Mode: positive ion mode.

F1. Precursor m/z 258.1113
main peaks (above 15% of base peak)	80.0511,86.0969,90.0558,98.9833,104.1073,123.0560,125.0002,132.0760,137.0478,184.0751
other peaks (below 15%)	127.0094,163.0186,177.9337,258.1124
Peaks explained: 184.0751 C5H15NO4P+, 125.0002 C2H6O4P+, 98.9833 H4O4P+, 86.0969 C5H12N+. Composition C8H21NO6P+; not identified further. Confidence 0.98. Retention time: 27 s.

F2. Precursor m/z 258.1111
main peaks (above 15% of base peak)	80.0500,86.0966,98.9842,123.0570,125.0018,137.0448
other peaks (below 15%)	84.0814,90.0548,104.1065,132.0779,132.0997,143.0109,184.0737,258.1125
Fragment formulas: 184.0737 C5H15NO4P+, 98.9842 H4O4P+, 86.0966 C5H12N+, 80.0500 C5H6N+. Composition C8H21NO6P+; not identified further. Confidence 0.98. Retention time: 30 s.

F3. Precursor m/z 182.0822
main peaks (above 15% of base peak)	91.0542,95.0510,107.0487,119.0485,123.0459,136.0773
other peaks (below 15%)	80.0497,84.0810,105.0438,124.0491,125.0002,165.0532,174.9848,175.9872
[M+H]+, C9H11NO3, NC(Cc1ccc(O)cc1)C(=O)O, Tyrosine [level 2] The spectrum does not separate it from 3-Hydroxyphenylalanine (NC(Cc1cccc(O)c1)C(=O)O). Retention time: 31 s.

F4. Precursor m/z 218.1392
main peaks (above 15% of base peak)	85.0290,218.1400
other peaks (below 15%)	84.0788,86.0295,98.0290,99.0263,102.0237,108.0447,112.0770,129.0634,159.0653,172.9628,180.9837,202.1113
Main product ions: 159.0653 C7H11O4+, 112.0770 C6H10NO+, 108.0447 C6H6NO+, 85.0290 C4H5O2+. Composition C10H20NO4+; not identified further. Confidence 0.99. Retention time: 32 s.

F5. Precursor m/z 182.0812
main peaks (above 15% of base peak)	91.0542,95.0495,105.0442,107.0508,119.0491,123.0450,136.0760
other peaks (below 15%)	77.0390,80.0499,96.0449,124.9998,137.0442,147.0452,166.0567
Main product ions: 136.0760 C8H10NO+, 119.0491 C8H7O+, 95.0495 C6H7O+, 91.0542 C7H7+. Putatively Tyrosine (C9H11NO3, [M+H]+): NC(Cc1ccc(O)cc1)C(=O)O. Retention time: 32 s.

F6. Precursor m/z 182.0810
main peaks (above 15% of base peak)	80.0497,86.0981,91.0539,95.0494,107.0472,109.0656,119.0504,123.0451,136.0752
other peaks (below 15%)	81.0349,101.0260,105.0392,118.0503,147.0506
Neutral losses: CH2O2 (formic acid (or H2O + CO)) to 136.0752. Diagnostic: 136.0752 tyrosine immonium, 91.0539 benzyl/tropylium. Level 3: C9H11NO3 | [M+H]+ | Tyrosine or isomer | NC(Cc1ccc(O)cc1)C(=O)O. Retention time: 33 s.

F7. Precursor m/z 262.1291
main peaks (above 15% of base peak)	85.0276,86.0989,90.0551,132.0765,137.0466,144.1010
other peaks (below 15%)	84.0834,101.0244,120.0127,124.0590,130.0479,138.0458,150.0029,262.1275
Fragment formulas: 144.1010 C7H14NO2+, 124.0590 C3H10NO4+, 90.0551 C3H8NO2+, 85.0276 C4H5O2+. [M+H]+ of CAR 4:1;O2, C11H19NO6 (rule-based lipid annotation). Retention time: 33 s.

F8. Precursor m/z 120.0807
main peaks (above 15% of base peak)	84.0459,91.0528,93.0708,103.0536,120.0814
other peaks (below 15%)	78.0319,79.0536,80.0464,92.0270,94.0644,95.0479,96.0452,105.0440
Fragments: 103.0536 C8H7+, 91.0528 C7H7+. Composition C8H10N+; not identified further. Confidence 1.00. Retention time: 33 s.

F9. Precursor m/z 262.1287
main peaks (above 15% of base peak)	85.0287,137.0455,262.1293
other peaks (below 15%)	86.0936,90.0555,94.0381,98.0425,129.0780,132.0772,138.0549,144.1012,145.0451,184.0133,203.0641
Fragments: 144.1012 C7H14NO2+, 138.0549 C7H8NO2+, 137.0455 C4H9O5+, 90.0555 C3H8NO2+, 85.0287 C4H5O2+. [M+H]+ of CAR 4:1;O2, C11H19NO6 (rule-based lipid annotation). Retention time: 34 s.

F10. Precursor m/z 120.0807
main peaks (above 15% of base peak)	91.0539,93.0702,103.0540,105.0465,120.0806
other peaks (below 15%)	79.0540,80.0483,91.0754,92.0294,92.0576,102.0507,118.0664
Fragments: 103.0540 C8H7+, 91.0539 C7H7+. Composition C8H10N+; not identified further. Confidence 1.00. Retention time: 34 s.

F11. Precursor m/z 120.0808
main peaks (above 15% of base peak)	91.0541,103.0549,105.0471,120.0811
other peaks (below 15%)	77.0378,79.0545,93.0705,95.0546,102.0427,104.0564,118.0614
Fragments: 103.0549 C8H7+, 93.0705 C7H9+, 91.0541 C7H7+, 79.0545 C6H7+. Composition C8H10N+; not identified further. Confidence 1.00. Retention time: 35 s.

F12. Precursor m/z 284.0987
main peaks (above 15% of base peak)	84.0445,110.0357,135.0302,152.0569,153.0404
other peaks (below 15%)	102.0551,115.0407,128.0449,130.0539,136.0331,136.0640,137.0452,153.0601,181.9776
Main product ions: 153.0404 C5H5N4O2+, 128.0449 C4H6N3O2+, 110.0357 C4H4N3O+. Level 3: C10H13N5O5 | [M+H]+ | Guanosine or isomer | Nc1nc2c(ncn2C2OC(CO)C(O)C2O)c(=O)[nH]1. Retention time: 41 s.

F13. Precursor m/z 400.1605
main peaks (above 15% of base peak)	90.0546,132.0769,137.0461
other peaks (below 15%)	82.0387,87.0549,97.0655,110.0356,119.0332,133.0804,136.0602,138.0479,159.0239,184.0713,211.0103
Unassigned. Retention time: 41 s.

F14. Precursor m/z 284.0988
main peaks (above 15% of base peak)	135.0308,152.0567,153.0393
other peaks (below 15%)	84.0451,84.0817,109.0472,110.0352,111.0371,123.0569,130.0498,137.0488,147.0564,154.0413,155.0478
Assigned ions: 153.0393 C5H5N4O2+, 135.0308 C5H3N4O+, 110.0352 C4H4N3O+, 84.0451 C4H6NO+. Likely formula C10H13N5O5 ([M+H]+, ion C10H14N5O5+). Likely class: Purine nucleosides. Confidence 0.95. Retention time: 42 s.
Ranked candidates for C10H13N5O5 [M+H]+: Guanosine, Nc1nc2c(ncn2C2OC(CO)C(O)C2O)c(=O)[nH]1 41%; none of these 59%

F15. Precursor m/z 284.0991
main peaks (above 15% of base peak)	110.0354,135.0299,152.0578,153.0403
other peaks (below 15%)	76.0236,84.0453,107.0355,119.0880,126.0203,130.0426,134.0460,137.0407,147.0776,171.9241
Main product ions: 153.0403 C5H5N4O2+, 152.0578 C5H6N5O+. Likely formula C10H13N5O5 ([M+H]+, ion C10H14N5O5+). Confidence 0.95. Retention time: 43 s.
Ranked candidates for C10H13N5O5 [M+H]+: Guanosine, Nc1nc2c(ncn2C2OC(CO)C(O)C2O)c(=O)[nH]1 41%; none of these 59%

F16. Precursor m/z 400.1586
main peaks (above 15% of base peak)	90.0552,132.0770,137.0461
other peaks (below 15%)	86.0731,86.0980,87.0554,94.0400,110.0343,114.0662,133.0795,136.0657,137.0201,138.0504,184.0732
No confident match or formula. Retention time: 43 s.

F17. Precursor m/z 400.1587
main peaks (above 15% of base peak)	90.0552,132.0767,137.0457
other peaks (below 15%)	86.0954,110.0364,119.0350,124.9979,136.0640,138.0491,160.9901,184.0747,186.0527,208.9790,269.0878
Unknown. Retention time: 45 s.

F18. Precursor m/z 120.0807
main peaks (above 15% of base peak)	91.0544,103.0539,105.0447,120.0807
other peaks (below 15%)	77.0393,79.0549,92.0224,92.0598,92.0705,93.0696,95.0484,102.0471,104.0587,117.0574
Composition C8H10N+; not identified further. Confidence 1.00. Retention time: 50 s.

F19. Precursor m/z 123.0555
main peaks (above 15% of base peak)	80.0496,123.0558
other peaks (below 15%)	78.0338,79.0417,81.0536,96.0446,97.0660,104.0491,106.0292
Peaks explained: 96.0446 C5H6NO+, 80.0496 C5H6N+, 78.0338 C5H4N+. Composition C6H7N2O+; not identified further. Confidence 1.00. Retention time: 55 s.

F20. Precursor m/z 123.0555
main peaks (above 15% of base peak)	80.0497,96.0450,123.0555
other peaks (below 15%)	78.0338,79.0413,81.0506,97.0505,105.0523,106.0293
Assigned ions: 106.0293 C6H4NO+, 96.0450 C5H6NO+, 80.0497 C5H6N+, 78.0338 C5H4N+. Composition C6H7N2O+; not identified further. Confidence 1.00. Retention time: 57 s.

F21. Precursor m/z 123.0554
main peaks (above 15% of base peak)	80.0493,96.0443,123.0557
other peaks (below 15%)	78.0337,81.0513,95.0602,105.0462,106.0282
Fragment formulas: 105.0462 C6H5N2+, 96.0443 C5H6NO+, 80.0493 C5H6N+, 78.0337 C5H4N+. Composition C6H7N2O+; not identified further. Confidence 1.00. Retention time: 58 s.

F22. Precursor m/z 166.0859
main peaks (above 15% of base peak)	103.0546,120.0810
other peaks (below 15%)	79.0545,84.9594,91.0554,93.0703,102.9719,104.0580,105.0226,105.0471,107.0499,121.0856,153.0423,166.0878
C9H11NO2, seen as [M+H]+. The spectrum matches Phenylalanine, C(N)(Cc1ccccc1)C(=O)O (MSI level 2). Retention time: 71 s.

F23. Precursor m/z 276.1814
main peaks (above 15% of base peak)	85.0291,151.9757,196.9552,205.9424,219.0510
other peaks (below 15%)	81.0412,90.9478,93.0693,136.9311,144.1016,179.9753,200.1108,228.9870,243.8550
Assigned ions: 144.1016 C7H14NO2+, 93.0693 C7H9+, 85.0291 C4H5O2+. Level 3: CAR 6:0;O | C13H25NO5 | [M+H]+. Retention time: 71 s.

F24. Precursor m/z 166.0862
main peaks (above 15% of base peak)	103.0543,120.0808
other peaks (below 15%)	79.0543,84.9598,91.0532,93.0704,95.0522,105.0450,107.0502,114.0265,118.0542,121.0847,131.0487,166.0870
Neutral losses: CH2O2 (formic acid (or H2O + CO)) to 120.0808. Characteristic ions: 120.0808 phenylalanine immonium. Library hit: Phenylalanine; C9H11NO2; [M+H]+; NC(Cc1ccccc1)C(=O)O. Retention time: 72 s.

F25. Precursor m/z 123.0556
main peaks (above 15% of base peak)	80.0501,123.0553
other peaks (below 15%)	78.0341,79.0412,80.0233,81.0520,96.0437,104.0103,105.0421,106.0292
Fragments: 96.0437 C5H6NO+, 80.0501 C5H6N+, 78.0341 C5H4N+. [M+H]+ of C6H6N2O: Nicotinamide, NC(=O)c1cccnc1. Likely class: Pyridines and derivatives. Confidence 0.91. Retention time: 83 s.
Ranked candidates for C6H6N2O [M+H]+: Nicotinamide, NC(=O)c1cccnc1 91%; none of these 9%

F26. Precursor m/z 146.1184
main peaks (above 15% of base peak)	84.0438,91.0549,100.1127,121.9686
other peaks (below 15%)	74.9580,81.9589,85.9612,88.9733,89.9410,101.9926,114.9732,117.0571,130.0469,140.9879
Peaks explained: 100.1127 C6H14N+, 84.0438 C4H6NO+. Composition C7H16NO2+; not identified further. Likely class: Carboxylic acids and derivatives. Confidence 0.95. Retention time: 84 s.

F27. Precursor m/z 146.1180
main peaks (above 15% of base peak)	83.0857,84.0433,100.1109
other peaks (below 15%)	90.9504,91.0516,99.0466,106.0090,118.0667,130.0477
Main product ions: 100.1109 C6H14N+, 84.0433 C4H6NO+, 83.0857 C6H11+. Composition C7H16NO2+; not identified further. Confidence 1.00. Retention time: 86 s.

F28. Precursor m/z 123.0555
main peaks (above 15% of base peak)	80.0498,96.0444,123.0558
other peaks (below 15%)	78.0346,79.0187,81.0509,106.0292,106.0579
Fragments: 96.0444 C5H6NO+, 80.0498 C5H6N+, 78.0346 C5H4N+. [M+H]+ of C6H6N2O: Nicotinamide, NC(=O)c1cccnc1. Likely class: Pyridines and derivatives. Confidence 0.90. Retention time: 88 s.
Ranked candidates for C6H6N2O [M+H]+: Nicotinamide, NC(=O)c1cccnc1 90%; none of these 10%

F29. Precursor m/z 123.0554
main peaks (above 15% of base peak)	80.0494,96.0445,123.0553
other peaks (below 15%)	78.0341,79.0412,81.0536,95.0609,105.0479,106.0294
Fragment formulas: 106.0294 C6H4NO+, 96.0445 C5H6NO+, 80.0494 C5H6N+, 78.0341 C5H4N+. [M+H]+ of C6H6N2O: Nicotinamide, NC(=O)c1cccnc1. Confidence 0.91. Retention time: 88 s.
Ranked candidates for C6H6N2O [M+H]+: Nicotinamide, NC(=O)c1cccnc1 91%; none of these 9%

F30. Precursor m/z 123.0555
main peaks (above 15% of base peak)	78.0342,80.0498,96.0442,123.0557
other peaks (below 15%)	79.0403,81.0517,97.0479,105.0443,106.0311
Main product ions: 96.0442 C5H6NO+, 80.0498 C5H6N+, 78.0342 C5H4N+. [M+H]+ of C6H6N2O: Nicotinamide, NC(=O)c1cccnc1. Likely class: Pyridines and derivatives. Confidence 0.91. Retention time: 89 s.
Ranked candidates for C6H6N2O [M+H]+: Nicotinamide, NC(=O)c1cccnc1 91%; none of these 9%

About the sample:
Acquired on: maXis
Preparation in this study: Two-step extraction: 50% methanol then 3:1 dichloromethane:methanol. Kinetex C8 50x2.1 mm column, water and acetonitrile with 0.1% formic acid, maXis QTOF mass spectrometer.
Run details: run type: pooled QC
Project: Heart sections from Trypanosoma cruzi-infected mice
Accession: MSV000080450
